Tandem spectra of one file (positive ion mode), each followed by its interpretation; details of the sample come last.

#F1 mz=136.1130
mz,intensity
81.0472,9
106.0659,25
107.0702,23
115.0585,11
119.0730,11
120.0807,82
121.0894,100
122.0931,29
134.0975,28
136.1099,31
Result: Composition C9H14N+; not identified further. Likely class: Pyridines and derivatives. Confidence 1.00. Observed at 580 s.
Annotated peaks: 121.0894 = C8H11N+• | 120.0807 = C8H10N+ (loss of CH4) | 106.0659 = C7H8N+ (loss of C2H6)

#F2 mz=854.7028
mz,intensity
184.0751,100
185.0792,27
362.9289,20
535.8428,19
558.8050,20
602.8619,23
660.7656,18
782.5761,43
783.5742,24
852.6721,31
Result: [M+H]+ of PC O-42:3, C50H96NO7P (rule-based lipid annotation). Observed at 520 s.
Annotated peaks: 184.0751 = C5H15NO4P+

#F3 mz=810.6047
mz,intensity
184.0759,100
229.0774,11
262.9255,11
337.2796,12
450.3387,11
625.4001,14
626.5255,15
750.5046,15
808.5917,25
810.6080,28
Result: phosphatidylcholine; PC 38:4; C46H84NO8P; [M+H]+. Observed at 513 s.
Annotated peaks: 810.6080 = precursor | 450.3387 = C23H49NO5P+ | 337.2796 = C24H35N+• | 184.0759 = C12H10NO+

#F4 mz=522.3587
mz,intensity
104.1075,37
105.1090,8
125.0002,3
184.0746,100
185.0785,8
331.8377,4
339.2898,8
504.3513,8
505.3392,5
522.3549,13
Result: lysophosphatidylcholine; LPC 18:1; C26H52NO7P; [M+H]+. Observed at 385 s.
Annotated peaks: 522.3549 = precursor | 339.2898 = C21H39O3+ (loss of C5H14NO4P) | 184.0746 = C5H15NO4P+ | 104.1075 = C5H14NO+

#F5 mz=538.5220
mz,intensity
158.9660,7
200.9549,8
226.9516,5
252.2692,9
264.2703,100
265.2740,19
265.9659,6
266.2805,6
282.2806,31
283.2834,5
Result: Head-group and chain ions give ceramide: Cer 18:1;O2/16:0, C34H67NO3, [M+H]+. Observed at 661 s.
Annotated peaks: 282.2806 = C18H36NO+ | 264.2703 = C18H34N+ | 252.2692 = C17H34N+

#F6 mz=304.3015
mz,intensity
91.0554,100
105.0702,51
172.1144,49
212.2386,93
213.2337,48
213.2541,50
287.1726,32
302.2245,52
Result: Composition C21H38N+; not identified further. Likely class: Benzene and substituted derivatives. Confidence 0.99. Observed at 770 s.
Annotated peaks: 212.2386 = C14H30N+ (loss of C7H8) | 105.0702 = C8H9+ (loss of C13H29N) | 91.0554 = C7H7+

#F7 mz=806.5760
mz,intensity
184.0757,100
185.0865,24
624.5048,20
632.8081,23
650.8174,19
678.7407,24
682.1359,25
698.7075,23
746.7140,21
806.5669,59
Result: Lipid: PC 38:6 (C46H80NO8P, [M+H]+). Sum composition; the individual chains are not resolved. Observed at 420 s.
Annotated peaks: 806.5669 = precursor | 624.5048 = C40H66NO4+ (loss of C6H15O4P) | 184.0757 = C12H10NO+

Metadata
Organism: Homo sapiens
Instrument: maXis
Preparation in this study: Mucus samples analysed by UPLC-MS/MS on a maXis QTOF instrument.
Sample: material: sinus mucus
Dataset: CF sinusitis samples
Keywords: cystic fibrosis, sinusitis, sputum
